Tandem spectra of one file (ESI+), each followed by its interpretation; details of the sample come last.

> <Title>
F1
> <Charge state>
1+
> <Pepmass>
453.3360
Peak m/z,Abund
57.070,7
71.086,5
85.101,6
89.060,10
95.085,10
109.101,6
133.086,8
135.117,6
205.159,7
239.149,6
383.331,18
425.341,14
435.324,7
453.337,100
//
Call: The ion is C30H45O3+. Confidence 1.00. Observed at 375 s.

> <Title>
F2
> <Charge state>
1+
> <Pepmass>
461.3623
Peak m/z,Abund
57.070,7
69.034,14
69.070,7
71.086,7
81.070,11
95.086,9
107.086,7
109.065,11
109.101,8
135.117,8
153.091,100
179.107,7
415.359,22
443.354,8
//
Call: The ion is C29H49O4+. Confidence 0.99. Observed at 377 s.

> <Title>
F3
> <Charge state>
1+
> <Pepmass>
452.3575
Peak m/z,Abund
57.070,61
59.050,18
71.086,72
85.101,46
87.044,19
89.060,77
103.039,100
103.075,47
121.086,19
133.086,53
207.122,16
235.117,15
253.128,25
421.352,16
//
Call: Peaks explained: 103.039 C4H7O3+, 89.060 C4H9O2+, 71.086 C5H11+. Ion C23H50NO7+, likely [M+NH4]+ of C23H46O7; structure open. Confidence 0.97. Observed at 353 s.
Candidates for C23H46O7 [M+NH4]+, with the chance of each: CCCCCCCCCCCCCOCCOCCOCCOCCOCC(=O)O, p=0.30; CCCCCCCCCCCCCOC(=O)COCCOCCOCCOCCO, p=0.18; something else, p=0.52

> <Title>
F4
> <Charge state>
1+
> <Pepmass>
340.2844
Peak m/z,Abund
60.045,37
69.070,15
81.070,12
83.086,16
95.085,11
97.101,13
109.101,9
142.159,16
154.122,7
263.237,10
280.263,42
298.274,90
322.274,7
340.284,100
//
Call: Fragment formulas: 298.274 C18H36NO2+, 280.263 C18H34NO+, 83.086 C6H11+, 60.045 C2H6NO+. Ion C20H38NO3+, likely [M+H]+ of C20H37NO3; structure open. Confidence 0.80. Observed at 358 s.

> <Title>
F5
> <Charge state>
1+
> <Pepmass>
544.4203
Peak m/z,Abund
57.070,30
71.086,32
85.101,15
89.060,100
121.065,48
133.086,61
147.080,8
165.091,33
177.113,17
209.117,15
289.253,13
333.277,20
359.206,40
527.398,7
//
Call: Ion C30H58NO7+, likely [M+NH4]+ of C30H54O7; structure open. Confidence 0.99. Observed at 381 s.

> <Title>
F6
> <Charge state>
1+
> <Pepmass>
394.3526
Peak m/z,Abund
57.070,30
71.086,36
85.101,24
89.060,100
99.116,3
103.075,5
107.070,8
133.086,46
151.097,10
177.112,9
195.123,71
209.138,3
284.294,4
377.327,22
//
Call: Ion C21H48NO5+, likely [M+NH4]+ of C21H44O5; structure open. Confidence 0.99. Observed at 367 s.
Candidates for C21H44O5 [M+NH4]+, with the chance of each: 2-[2-[2-(2-tridecoxyethoxy)ethoxy]ethoxy]ethanol, CCCCCCCCCCCCCOCCOCCOCCOCCO, p=0.30; 2-[2-[2-[2-(11-methyldodecoxy)ethoxy]ethoxy]ethoxy]ethanol, CC(C)CCCCCCCCCCOCCOCCOCCOCCO, p=0.05; something else, p=0.65

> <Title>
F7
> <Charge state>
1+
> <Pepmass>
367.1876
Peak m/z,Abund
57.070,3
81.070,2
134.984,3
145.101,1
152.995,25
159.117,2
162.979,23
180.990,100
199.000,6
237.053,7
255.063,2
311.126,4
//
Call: Main product ions: 180.990 C4H6O6P+, 162.979 C4H4O5P+, 152.995 C3H6O5P+. Ion C16H32O7P+, likely [M+H]+ of C16H31O7P; structure open. Confidence 0.94. Observed at 358 s.
Candidates for C16H31O7P [M+H]+, with the chance of each: CCCCOC(=O)CC(C(=O)O)P(=O)(OCCCC)OCCCC (in silico), p=0.07; CCCCOC(=O)CC(C(=O)OCCCC)P(=O)(OCC)OCC (in silico), p=0.05; something else, p=0.88

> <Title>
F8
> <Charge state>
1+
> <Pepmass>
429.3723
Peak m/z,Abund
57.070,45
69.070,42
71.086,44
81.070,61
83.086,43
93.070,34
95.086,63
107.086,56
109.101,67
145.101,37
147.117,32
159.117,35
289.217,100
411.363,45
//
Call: Fragments: 411.363 C29H47O+, 289.217 C19H29O2+, 109.101 C8H13+, 107.086 C8H11+, 95.086 C7H11+, 81.070 C6H9+. Best ion formula, uncertain: C29H49O2+. Confidence 0.70. Observed at 367 s.
Candidates for C29H48O2 [M+H]+, with the chance of each: CCC(CCC(C)C1CCC2C3C(=O)C=C4CC(O)CCC4(C)C3CCC12C)C(C)C, p=0.06; 1alpha-Hydroxyvitamin D5, C=C1C(=CC=C2CCCC3(C)C2CCC3C(C)CCC(CC)C(C)C)CC(O)CC1O, p=0.04; CCC(C=CC(C)C1CCC2C3CC=C4CC(O)CC(O)C4(C)C3CCC12C)C(C)C, p=0.04; something else, p=0.86

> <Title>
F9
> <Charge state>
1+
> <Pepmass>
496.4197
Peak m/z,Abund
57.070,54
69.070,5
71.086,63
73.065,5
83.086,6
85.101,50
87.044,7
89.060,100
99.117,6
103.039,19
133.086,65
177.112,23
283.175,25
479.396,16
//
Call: Ion C26H58NO7+, likely [M+NH4]+ of C26H54O7; structure open. Confidence 0.99. Observed at 358 s.
Candidates for C26H54O7 [M+NH4]+, with the chance of each: 3,6,9,12,15,18-Hexaoxadotriacontan-1-ol, CCCCCCCCCCCCCCOCCOCCOCCOCCOCCOCCO, p=0.48; something else, p=0.52

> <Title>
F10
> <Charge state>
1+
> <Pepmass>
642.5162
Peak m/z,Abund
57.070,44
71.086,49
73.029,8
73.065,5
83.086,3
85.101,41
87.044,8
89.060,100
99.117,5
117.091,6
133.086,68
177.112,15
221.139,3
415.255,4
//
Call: Assigned ions: 177.112 C8H17O4+, 133.086 C6H13O3+, 89.060 C4H9O2+, 85.101 C6H13+, 71.086 C5H11+, 57.070 C4H9+. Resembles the [M+NH4]+ spectrum of Polidocanol (CCCCCCCCCCCCOCCOCCOCCOCCOCCOCCOCCOCCOCCO, m/z 600.4681); the precursor differs by +C3H6. That gives C33H68O10 ([M+NH4]+). Reads as C3H6 more (longer chain). The link is tentative. Observed at 373 s.

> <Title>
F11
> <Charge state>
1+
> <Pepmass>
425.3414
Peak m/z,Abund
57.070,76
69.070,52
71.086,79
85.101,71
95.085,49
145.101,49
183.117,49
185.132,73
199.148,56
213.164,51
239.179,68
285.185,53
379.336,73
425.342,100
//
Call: Fragment formulas: 379.336 C28H43+, 71.086 C5H11+, 57.070 C4H9+. The ion is C29H45O2+. Confidence 0.93. Observed at 381 s.

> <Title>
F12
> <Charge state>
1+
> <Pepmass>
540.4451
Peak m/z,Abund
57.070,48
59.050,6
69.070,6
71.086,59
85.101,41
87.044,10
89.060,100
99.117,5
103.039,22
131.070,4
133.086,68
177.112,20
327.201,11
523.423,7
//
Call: Ion C28H62NO8+, likely [M+NH4]+ of C28H58O8; structure open. Confidence 0.99. Observed at 357 s.
Candidates for C28H58O8 [M+NH4]+, with the chance of each: CCCCCCCCCCCCCCOCCOCCOCCOCCOCCOCCOCCO, p=0.48; something else, p=0.52

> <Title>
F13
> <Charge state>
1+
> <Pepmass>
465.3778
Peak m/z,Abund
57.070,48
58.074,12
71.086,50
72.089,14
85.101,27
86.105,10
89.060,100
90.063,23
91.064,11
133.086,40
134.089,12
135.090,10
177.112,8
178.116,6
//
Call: Fragments: 85.101 C6H13+, 71.086 C5H11+, 57.070 C4H9+. Ion C25H53O7+, likely [M+H]+ of C25H52O7; structure open. Confidence 0.94. Observed at 354 s.
Candidates for C25H52O7 [M+H]+, with the chance of each: CCCCCCCCCCCCCOCCOCCOCCOCCOCCOCCO, p=0.30; CC(C)CCCCCCCCCCOCCOCCOCCOCCOCCOCCO, p=0.12; something else, p=0.58

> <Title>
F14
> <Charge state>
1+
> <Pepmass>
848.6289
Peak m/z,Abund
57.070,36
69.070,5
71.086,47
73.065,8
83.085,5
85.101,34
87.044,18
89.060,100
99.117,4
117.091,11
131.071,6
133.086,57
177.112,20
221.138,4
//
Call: Peaks explained: 133.086 C6H13O3+, 89.060 C4H9O2+, 71.086 C5H11+. Ion C42H90NO15+, likely [M+NH4]+ of C42H86O15; structure open. Confidence 0.96. Observed at 354 s.
Candidates for C42H86O15 [M+NH4]+, with the chance of each: CCCCCCCCCCCCCCOCCOCCOCCOCCOCCOCCOCCOCCOCCOCCOCCOCCOCCOCCO, p=0.30; something else, p=0.70

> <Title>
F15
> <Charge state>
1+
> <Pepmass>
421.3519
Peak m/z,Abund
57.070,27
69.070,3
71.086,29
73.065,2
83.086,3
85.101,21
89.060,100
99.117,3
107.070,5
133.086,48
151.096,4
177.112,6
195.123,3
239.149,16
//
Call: Fragments: 239.149 C10H23O6+, 85.101 C6H13+, 71.086 C5H11+, 57.070 C4H9+. Ion C23H49O6+, likely [M+H]+ of C23H48O6; structure open. Confidence 0.98. Observed at 364 s.
Candidates for C23H48O6 [M+H]+, with the chance of each: 2-[2-[2-[2-(2-tridecoxyethoxy)ethoxy]ethoxy]ethoxy]ethanol, CCCCCCCCCCCCCOCCOCCOCCOCCOCCO, p=0.48; something else, p=0.52

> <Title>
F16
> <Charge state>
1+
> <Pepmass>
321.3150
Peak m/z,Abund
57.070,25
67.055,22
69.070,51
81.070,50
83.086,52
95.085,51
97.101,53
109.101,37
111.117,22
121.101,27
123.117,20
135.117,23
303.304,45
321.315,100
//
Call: Peaks explained: 97.101 C7H13+, 83.086 C6H11+. The ion is C22H41O+. Confidence 1.00. Observed at 403 s.

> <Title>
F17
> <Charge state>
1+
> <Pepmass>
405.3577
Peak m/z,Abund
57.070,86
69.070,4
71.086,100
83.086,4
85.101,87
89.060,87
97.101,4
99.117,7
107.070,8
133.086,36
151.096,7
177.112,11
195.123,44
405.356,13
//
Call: Assigned ions: 85.101 C6H13+, 71.086 C5H11+. Ion C23H49O5+, likely [M+H]+ of C23H48O5; structure open. Confidence 0.98. Observed at 376 s.
Candidates for C23H48O5 [M+H]+, with the chance of each: 2-[2-[2-(2-pentadecoxyethoxy)ethoxy]ethoxy]ethanol, CCCCCCCCCCCCCCCOCCOCCOCCOCCO, p=0.30; CC(C)CCCC(C)CCCC(C)CCOCCOCCOCCOCCO, p=0.04; something else, p=0.66

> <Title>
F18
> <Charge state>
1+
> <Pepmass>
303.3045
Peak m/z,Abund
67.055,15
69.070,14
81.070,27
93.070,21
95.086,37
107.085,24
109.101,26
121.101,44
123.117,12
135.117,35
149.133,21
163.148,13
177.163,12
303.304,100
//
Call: The ion is C22H39+. Confidence 0.98. Observed at 403 s.

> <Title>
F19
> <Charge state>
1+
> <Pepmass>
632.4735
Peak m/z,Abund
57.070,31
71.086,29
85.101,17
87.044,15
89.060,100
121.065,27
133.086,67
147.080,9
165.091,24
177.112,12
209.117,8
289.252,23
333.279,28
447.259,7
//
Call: Main product ions: 333.279 C22H37O2+, 121.065 C8H9O+, 71.086 C5H11+, 57.070 C4H9+. Level 3: related to the [M+NH4]+ ion of Nonoxynol-9, CCCCCCCCCc1ccc(OCCOCCOCCOCCOCCOCCOCCOCCOCCO)cc1, with +CH2 -O (-1.9793 Da). Likely C34H62O9, observed as [M+NH4]+. The link is tentative. Observed at 379 s.

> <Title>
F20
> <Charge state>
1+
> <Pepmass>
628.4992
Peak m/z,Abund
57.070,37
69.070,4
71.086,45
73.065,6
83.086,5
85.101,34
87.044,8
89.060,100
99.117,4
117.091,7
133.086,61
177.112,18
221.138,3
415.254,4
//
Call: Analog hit: Polidocanol | CCCCCCCCCCCCOCCOCCOCCOCCOCCOCCOCCOCCOCCO | [M+NH4]+ | delta +28.0313 | +C2H4. Likely C32H66O10, observed as [M+NH4]+. Reads as C2H4 more (chain two carbons longer, or two methyls). Observed at 358 s.

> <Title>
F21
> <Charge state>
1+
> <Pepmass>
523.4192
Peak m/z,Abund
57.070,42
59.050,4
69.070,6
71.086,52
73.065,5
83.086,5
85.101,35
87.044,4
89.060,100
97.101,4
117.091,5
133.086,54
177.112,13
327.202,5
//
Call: Fragments: 71.086 C5H11+, 57.070 C4H9+. Ion C28H59O8+, likely [M+H]+ of C28H58O8; structure open. Confidence 0.98. Observed at 361 s.
Candidates for C28H58O8 [M+H]+, with the chance of each: CCCCCCCCCCCCCCOCCOCCOCCOCCOCCOCCOCCO, p=0.48; CCCCCCCCCCCC(C)COCCOCCOCCOCCOCCOCCOCCO (in silico), p=0.03; something else, p=0.49

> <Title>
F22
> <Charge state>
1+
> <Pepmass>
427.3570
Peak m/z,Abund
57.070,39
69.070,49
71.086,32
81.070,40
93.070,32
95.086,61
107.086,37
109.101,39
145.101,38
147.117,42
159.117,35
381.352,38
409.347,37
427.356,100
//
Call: The ion is C29H47O2+. Confidence 0.97. Observed at 368 s.

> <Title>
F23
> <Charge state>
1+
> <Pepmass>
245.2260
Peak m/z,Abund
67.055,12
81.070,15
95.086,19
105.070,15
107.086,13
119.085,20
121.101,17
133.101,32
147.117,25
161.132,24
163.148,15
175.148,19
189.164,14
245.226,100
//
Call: The ion is C18H29+. Confidence 1.00. Observed at 360 s.

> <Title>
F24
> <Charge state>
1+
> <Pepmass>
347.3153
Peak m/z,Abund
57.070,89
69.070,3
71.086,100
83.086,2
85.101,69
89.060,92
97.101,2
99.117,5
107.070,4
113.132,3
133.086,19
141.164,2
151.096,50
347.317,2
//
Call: The ion is C20H43O4+. Confidence 1.00. Observed at 365 s.

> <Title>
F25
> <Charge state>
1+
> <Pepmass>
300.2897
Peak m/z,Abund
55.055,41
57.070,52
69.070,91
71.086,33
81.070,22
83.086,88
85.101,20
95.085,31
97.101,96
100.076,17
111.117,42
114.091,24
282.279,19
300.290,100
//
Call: The ion is C18H38NO2+. Likely class: Fatty Acyls. Confidence 1.00. Observed at 385 s.

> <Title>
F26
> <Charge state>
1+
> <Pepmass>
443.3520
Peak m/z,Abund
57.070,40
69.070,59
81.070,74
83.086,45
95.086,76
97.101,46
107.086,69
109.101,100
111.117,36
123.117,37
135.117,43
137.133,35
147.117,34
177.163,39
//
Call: The ion is C29H47O3+. Confidence 1.00. Observed at 394 s.

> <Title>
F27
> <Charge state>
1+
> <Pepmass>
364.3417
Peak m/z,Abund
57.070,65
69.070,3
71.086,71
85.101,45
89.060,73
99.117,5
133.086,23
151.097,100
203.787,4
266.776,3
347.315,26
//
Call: Ion C20H46NO4+, likely [M+NH4]+ of C20H42O4; structure open. Confidence 0.97. Observed at 365 s.
Candidates for C20H42O4 [M+NH4]+, with the chance of each: 2-[2-(2-tetradecoxyethoxy)ethoxy]ethanol, CCCCCCCCCCCCCCOCCOCCOCCO, p=0.44; something else, p=0.56

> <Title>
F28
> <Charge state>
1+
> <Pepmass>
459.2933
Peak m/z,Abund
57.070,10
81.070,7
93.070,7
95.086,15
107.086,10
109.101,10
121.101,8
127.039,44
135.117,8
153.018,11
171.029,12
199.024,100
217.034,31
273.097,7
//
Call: Ion C24H43O8+, likely [M+H]+ of C24H42O8; structure open. Confidence 0.92. Observed at 390 s.
Candidates for C24H42O8 [M+H]+, with the chance of each: tetrabutyl butane-1,2,3,4-tetracarboxylate, CCCCOC(=O)CC(C(=O)OCCCC)C(CC(=O)OCCCC)C(=O)OCCCC, p=0.05; tetrakis(2-methylpropyl) butane-1,2,3,4-tetracarboxylate, CC(C)COC(=O)CC(C(=O)OCC(C)C)C(CC(=O)OCC(C)C)C(=O)OCC(C)C, p=0.05; something else, p=0.90

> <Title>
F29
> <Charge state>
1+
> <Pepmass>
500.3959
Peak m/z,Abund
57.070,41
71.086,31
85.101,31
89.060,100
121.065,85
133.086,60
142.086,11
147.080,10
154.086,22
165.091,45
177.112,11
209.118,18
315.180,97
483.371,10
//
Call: Assigned ions: 315.180 C16H27O6+, 121.065 C8H9O+. The ion is C28H54NO6+. Confidence 0.96. Observed at 380 s.

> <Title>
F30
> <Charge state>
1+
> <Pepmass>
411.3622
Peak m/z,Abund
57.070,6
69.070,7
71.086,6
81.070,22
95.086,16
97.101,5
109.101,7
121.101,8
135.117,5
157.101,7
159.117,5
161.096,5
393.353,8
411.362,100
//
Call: The ion is C29H47O+. Confidence 0.98. Observed at 380 s.
Candidates, with the chance of each: C=C1CCC(O)CC1=CC=C1CCCC2(C)C1CCC2C(C)C=CC(C)C(C)(C)C as [M+H]+, p=0.07; 6alpha-hydroxystigmast-4-en-3-one, CCC(CCC(C)C1CCC2C3CC(O)C4=CC(=O)CCC4(C)C3CCC12C)C(C)C as [M+H-H2O]+, p=0.05; C=C1CCC(O)CC1=CC=C1CCCC2(C)C1CCC2C(C)(C)C=CC(C)C(C)C as [M+H]+, p=0.04; C=C1CCC(O)CC1=CC=C1CCCC2(C)C1CCC2C(C)C=CC(CC)C(C)C as [M+H]+, p=0.04; something else, p=0.80

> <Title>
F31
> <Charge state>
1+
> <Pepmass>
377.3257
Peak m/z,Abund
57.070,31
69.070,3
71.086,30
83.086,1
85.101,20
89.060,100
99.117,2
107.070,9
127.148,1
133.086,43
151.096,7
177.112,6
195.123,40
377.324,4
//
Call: The ion is C21H45O5+. Confidence 1.00. Observed at 364 s.

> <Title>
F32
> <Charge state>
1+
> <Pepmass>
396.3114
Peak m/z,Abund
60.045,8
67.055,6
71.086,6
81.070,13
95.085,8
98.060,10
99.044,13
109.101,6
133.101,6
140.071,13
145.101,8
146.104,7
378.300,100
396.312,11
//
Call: The ion is C23H42NO4+. Confidence 0.97. Observed at 384 s.

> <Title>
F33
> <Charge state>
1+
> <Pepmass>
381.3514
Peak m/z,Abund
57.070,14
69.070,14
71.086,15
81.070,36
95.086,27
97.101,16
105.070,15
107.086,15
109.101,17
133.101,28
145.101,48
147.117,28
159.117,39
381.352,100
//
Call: Fragments: 159.117 C12H15+, 145.101 C11H13+. The ion is C28H45+. Likely class: Steroids and steroid derivatives. Confidence 0.97. Observed at 367 s.

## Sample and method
Organism: Homo sapiens
Mass spectrometer: Q Exactive
Study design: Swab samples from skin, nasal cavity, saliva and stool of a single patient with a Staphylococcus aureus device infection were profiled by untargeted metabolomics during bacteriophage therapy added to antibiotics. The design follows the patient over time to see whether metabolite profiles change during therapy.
Time: day 1
Treatment: bacteriophage therapy with antibiotics
Clinical group: Staphylococcus aureus device infection
Method: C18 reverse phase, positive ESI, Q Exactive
Extract: ethanol-water (1:1)
Material: nasal cavity swab
Title: Bacteriophage
